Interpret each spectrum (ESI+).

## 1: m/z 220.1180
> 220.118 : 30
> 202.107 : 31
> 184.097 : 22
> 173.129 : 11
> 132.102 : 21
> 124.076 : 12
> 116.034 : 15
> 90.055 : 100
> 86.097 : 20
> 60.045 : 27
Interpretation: Tentative: pantothenic acid (C9H17NO5, [M+H]+), CC(C)(CO)C(O)C(=O)NCCC(=O)O, or a close isomer. Class: Organic oxygen compounds > Organooxygen compounds. It comes off at 0.5 min.
Assigned peaks: 220.118 = C9H18NO5+ (precursor); 202.107 = C9H16NO4+; 184.097 = C9H14NO3+; 124.076 = C7H10NO+; 116.034 = C4H6NO3+; 90.055 = C3H8NO2+; 86.097 = C5H12N+

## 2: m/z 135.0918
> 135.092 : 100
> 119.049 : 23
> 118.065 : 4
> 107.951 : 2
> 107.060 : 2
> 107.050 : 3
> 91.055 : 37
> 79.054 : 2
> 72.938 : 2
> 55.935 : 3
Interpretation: Composition C8H11N2+; not identified further. It comes off at 0.5 min.
Assigned peaks: 135.092 = C8H11N2+ (precursor); 118.065 = C8H8N+; 107.060 = C6H7N2+; 91.055 = C7H7+; 79.054 = C6H7+

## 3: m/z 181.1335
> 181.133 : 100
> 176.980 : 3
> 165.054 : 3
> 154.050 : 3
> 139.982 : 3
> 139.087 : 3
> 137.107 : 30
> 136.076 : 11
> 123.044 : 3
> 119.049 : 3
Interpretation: Composition C10H17N2O+; not identified further. It comes off at 0.6 min.
Assigned peaks: 181.133 = C10H17N2O+ (precursor); 139.087 = C7H11N2O+; 137.107 = C8H13N2+; 136.076 = C8H10NO+

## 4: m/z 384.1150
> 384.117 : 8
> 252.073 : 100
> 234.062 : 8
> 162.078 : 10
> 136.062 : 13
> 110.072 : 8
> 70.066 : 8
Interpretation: [M+H]+ of C14H17N5O8: S-N6-succinyladenosine, O=C(O)CC(Nc1ncnc2c1ncn2C1OC(CO)C(O)C1O)C(=O)O. Likely class: Purine nucleosides. It comes off at 0.6 min.
Ranked candidates for C14H17N5O8 [M+H]+: S-N6-succinyladenosine, O=C(O)CC(Nc1ncnc2c1ncn2C1OC(CO)C(O)C1O)C(=O)O (93%); other (7%)
Assigned peaks: 384.117 = C14H18N5O8+ (precursor); 252.073 = C9H10N5O4+ from *n1cnc2c(NC(CC(=O)O)C(=O)O)ncnc21; 162.078 = C7H8N5+; 136.062 = C5H6N5+ protonated adenine; 110.072 = C5H8N3+; 70.066 = C4H8N+

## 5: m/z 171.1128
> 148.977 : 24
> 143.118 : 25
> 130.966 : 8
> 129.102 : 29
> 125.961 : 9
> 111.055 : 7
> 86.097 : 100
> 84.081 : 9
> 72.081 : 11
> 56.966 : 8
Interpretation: Composition C8H15N2O2+; not identified further. It comes off at 0.6 min.
Ranked candidates for C8H14N2O2 [M+H]+: 2-methyl-5-propan-2-yl-2,5-dihydropyrazine-3,6-diol, CC1N=C(O)C(C(C)C)N=C1O (6%); 3-(2-methylpropyl)piperazine-2,5-dione, CC(C)CC1NC(=O)CNC1=O (4%); other (90%)
Assigned peaks: 143.118 = C7H15N2O+; 129.102 = C6H13N2O+; 111.055 = C5H7N2O+; 86.097 = C5H12N+; 84.081 = C5H10N+; 72.081 = C4H10N+

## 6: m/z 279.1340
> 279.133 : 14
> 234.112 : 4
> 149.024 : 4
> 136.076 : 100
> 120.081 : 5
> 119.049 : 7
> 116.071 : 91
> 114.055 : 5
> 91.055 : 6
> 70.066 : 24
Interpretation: Putatively tyrosyl-proline (C14H18N2O4, [M+H]+): NC(Cc1ccc(O)cc1)C(=O)N1CCCC1C(=O)O. Compound class: Organic acids and derivatives / Carboxylic acids and derivatives. It comes off at 0.6 min.
Assigned peaks: 279.133 = C14H19N2O4+ (precursor); 149.024 = C8H5O3+; 136.076 = C8H10NO+ tyrosine immonium; 120.081 = C8H10N+ phenylalanine immonium; 119.049 = C8H7O+; 116.071 = C5H10NO2+ from *N1CCCC1C(=O)O; 114.055 = C5H8NO2+ from *N1CCCC1C(=O)O; 91.055 = C7H7+ benzyl/tropylium; 70.066 = C4H8N+ pyrrolinium (proline/pyrrolidine immonium)

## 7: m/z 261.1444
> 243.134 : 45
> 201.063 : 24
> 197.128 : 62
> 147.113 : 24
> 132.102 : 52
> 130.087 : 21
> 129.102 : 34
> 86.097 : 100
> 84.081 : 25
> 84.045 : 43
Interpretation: C11H21N2O5+; most likely C11H20N2O5 as [M+H]+. No structure assigned. Likely class: Carboxylic acids and derivatives. It comes off at 0.6 min.
Ranked candidates for C11H20N2O5 [M+H]+: Glu-Leu, CC(C)CC(NC(=O)C(N)CCC(=O)O)C(=O)O (18%); glutamylisoleucine, CCC(C)C(NC(=O)C(N)CCC(=O)O)C(=O)O (10%); other (72%)
Assigned peaks: 243.134 = C11H19N2O4+; 201.063 = C8H11NO5+•; 197.128 = C10H17N2O2+; 147.113 = C6H15N2O2+; 132.102 = C6H14NO2+; 130.087 = C6H12NO2+; 129.102 = C6H13N2O+; 86.097 = C5H12N+; 84.081 = C5H10N+; 84.045 = C4H6NO+

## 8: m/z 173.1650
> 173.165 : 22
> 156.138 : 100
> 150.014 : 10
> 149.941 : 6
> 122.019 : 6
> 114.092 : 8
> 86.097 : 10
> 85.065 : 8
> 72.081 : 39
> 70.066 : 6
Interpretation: C9H21N2O+; most likely C9H20N2O as [M+H]+. No structure assigned. Likely class: Carboximidic acids and derivatives. It comes off at 0.6 min.
Assigned peaks: 173.165 = C9H21N2O+ (precursor); 156.138 = C9H18NO+; 114.092 = C6H12NO+; 86.097 = C5H12N+; 85.065 = C5H9O+; 72.081 = C4H10N+; 70.066 = C4H8N+

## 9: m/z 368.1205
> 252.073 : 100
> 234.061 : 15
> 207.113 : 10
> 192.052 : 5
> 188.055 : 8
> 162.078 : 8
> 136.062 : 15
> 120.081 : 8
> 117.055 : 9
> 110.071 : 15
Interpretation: C14H18N5O7+; most likely C14H17N5O7 as [M+H]+. No structure assigned. Likely class: Purine nucleosides. It comes off at 0.6 min.
Ranked candidates for C14H17N5O7 [M+H]+: O=C(O)CC(Nc1ncnc2c1ncn2C1CC(O)C(CO)O1)C(=O)O (in silico) (21%); other (79%)
Assigned peaks: 252.073 = C9H10N5O4+; 234.061 = C8H12NO7+; 207.113 = C11H15N2O2+; 192.052 = C7H6N5O2+; 188.055 = C7H10NO5+; 162.078 = C7H8N5+; 136.062 = C5H6N5+; 120.081 = C8H10N+; 117.055 = C5H9O3+; 110.071 = C5H8N3+

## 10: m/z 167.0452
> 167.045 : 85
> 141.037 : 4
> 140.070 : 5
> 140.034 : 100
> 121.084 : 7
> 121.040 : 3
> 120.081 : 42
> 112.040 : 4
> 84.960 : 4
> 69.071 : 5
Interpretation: C7H7N2O3+; most likely C7H6N2O3 as [M+H]+. No structure assigned. Likely class: Pyridines and derivatives. It comes off at 0.7 min.
Assigned peaks: 167.045 = C7H7N2O3+ (precursor); 140.034 = C6H6NO3+

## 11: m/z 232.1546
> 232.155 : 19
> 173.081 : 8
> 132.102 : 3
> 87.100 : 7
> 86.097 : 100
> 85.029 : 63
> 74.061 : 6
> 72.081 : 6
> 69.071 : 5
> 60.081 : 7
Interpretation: Lipid: CAR 4:0 (C11H21NO4, [M+H]+). It comes off at 0.7 min.
Assigned peaks: 232.155 = C11H22NO4+ (precursor); 173.081 = C8H13O4+; 86.097 = C5H12N+; 85.029 = C4H5O2+; 74.061 = C3H8NO+; 72.081 = C4H10N+; 69.071 = C5H9+; 60.081 = C3H10N+

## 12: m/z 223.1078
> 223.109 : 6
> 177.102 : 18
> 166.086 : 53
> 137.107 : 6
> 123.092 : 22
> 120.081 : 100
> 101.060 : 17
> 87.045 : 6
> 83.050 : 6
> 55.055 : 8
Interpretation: [M+H]+ of C11H14N2O3: Glycyl-phenylalanine, NCC(=O)NC(Cc1ccccc1)C(=O)O, or an isomer much like it. Likely class: Carboxylic acids and derivatives. It comes off at 0.8 min.
Ranked candidates for C11H14N2O3 [M+H]+: Glycyl-phenylalanine, NCC(=O)NC(Cc1ccccc1)C(=O)O (90%); other (10%)
Assigned peaks: 223.109 = C11H15N2O3+ (precursor); 177.102 = C10H13N2O+; 166.086 = C9H12NO2+; 137.107 = C8H13N2+; 123.092 = C7H11N2+; 120.081 = C8H10N+; 101.060 = C5H9O2+; 87.045 = C4H7O2+; 83.050 = C5H7O+; 55.055 = C4H7+

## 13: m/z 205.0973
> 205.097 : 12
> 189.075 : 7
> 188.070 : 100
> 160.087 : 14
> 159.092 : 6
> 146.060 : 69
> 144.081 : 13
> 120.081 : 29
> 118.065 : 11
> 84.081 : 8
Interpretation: Tentative: Tryptophan (C11H12N2O2, [M+H]+), c1ccc2[nH]cc(CC(N)C(=O)O)c2c1, or a close isomer. The spectrum does not separate it from O=C(O)CNCc1c[nH]c2ccccc12. (Indoles and derivatives). It comes off at 0.8 min.
Assigned peaks: 205.097 = C11H13N2O2+ (precursor); 188.070 = C11H10NO2+; 159.092 = C10H11N2+; 146.060 = C9H8NO+; 144.081 = C10H10N+; 118.065 = C8H8N+

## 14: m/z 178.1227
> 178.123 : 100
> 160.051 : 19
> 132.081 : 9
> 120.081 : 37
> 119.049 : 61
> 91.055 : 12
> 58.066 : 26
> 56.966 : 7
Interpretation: Composition C11H16NO+; not identified further. It comes off at 0.9 min.
Ranked candidates for C11H16NO [M]+: (2-formylphenyl)methyl-trimethylazanium, C[N+](C)(C)Cc1ccccc1C=O (38%); trimethyl(phenacyl)azanium, C[N+](C)(C)CC(=O)c1ccccc1 (17%); (3-formylphenyl)methyl-trimethylazanium, C[N+](C)(C)Cc1cccc(C=O)c1 (5%); (4-formylphenyl)methyl-trimethylazanium, C[N+](C)(C)Cc1ccc(C=O)cc1 (5%); trimethyl-(4-methylbenzoyl)azanium, Cc1ccc(C(=O)[N+](C)(C)C)cc1 (4%); other (31%)
Assigned peaks: 178.123 = C11H16NO+ (precursor); 132.081 = C9H10N+; 120.081 = C8H10N+; 119.049 = C8H7O+; 91.055 = C7H7+; 58.066 = C3H8N+

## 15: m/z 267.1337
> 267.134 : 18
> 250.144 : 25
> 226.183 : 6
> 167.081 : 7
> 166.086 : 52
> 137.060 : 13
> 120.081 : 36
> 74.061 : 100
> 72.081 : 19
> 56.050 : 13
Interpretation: Formula C13H18N2O4, ion [M+H]+. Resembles H-Thr-Phe-OH (CC(O)C(N)C(=O)NC(Cc1ccccc1)C(=O)O) but not peak for peak; possibly an isomer. Compound class: Organic acids and derivatives / Carboxylic acids and derivatives. It comes off at 0.9 min.
Assigned peaks: 267.134 = C13H19N2O4+ (precursor); 166.086 = C9H12NO2+; 137.060 = C8H9O2+; 120.081 = C8H10N+; 74.061 = C3H8NO+; 72.081 = C4H10N+; 56.050 = C3H6N+

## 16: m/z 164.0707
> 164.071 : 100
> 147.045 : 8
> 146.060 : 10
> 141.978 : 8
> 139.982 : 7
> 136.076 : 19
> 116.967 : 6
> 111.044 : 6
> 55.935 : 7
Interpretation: Composition C9H10NO2+; not identified further. It comes off at 1.2 min.
Assigned peaks: 164.071 = C9H10NO2+ (precursor); 147.045 = C9H7O2+; 146.060 = C9H8NO+; 136.076 = C8H10NO+; 111.044 = C6H7O2+

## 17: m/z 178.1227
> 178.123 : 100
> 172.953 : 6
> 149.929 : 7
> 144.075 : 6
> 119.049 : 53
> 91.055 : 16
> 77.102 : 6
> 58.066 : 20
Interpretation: Composition C11H16NO+; not identified further. It comes off at 1.8 min.
Ranked candidates for C11H16NO [M]+: (3-formylphenyl)methyl-trimethylazanium, C[N+](C)(C)Cc1cccc(C=O)c1 (34%); (2-formylphenyl)methyl-trimethylazanium, C[N+](C)(C)Cc1ccccc1C=O (27%); trimethyl(phenacyl)azanium, C[N+](C)(C)CC(=O)c1ccccc1 (16%); (4-formylphenyl)methyl-trimethylazanium, C[N+](C)(C)Cc1ccc(C=O)cc1 (4%); other (19%)
Assigned peaks: 178.123 = C11H16NO+ (precursor); 119.049 = C8H7O+; 91.055 = C7H7+; 58.066 = C3H8N+

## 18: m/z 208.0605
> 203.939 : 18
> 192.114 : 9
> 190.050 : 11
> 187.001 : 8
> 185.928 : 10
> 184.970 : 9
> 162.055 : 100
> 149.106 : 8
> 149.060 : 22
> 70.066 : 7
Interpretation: C10H10NO4+; most likely C10H9NO4 as [M+H]+. No structure assigned. It comes off at 1.9 min.
Assigned peaks: 190.050 = C10H8NO3+; 162.055 = C9H8NO2+; 149.060 = C9H9O2+

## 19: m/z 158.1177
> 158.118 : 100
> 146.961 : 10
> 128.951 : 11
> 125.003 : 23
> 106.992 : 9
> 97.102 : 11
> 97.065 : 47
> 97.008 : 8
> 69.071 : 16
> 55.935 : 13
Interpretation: Composition C8H16NO2+; not identified further. It comes off at 2.0 min.
Assigned peaks: 158.118 = C8H16NO2+ (precursor); 97.102 = C7H13+; 97.065 = C6H9O+; 69.071 = C5H9+

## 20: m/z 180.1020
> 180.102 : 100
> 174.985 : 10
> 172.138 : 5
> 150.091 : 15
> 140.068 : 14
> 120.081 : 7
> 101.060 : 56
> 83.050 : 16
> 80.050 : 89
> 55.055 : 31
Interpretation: Composition C10H14NO2+; not identified further. Possibly formed in the source. It comes off at 2.3 min.
Assigned peaks: 180.102 = C10H14NO2+ (precursor); 150.091 = C9H12NO+; 120.081 = C8H10N+; 101.060 = C5H9O2+; 83.050 = C5H7O+; 80.050 = C5H6N+; 55.055 = C4H7+

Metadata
Source: Rattus norvegicus
MS platform: Q Exactive
Sample metadata: material: feces; time: time point 4; sleep: sleep deprivation; treatment: control diet; extract: methanol-water methanol-water (1:1); method: C18 reverse phase, positive mode, Q Exactive; latitude and longitude as deposited: 42.06 N, 87.67 W; strain: Sprague Dawley
Study: ONR Primary - Stool and Plasma
Tags: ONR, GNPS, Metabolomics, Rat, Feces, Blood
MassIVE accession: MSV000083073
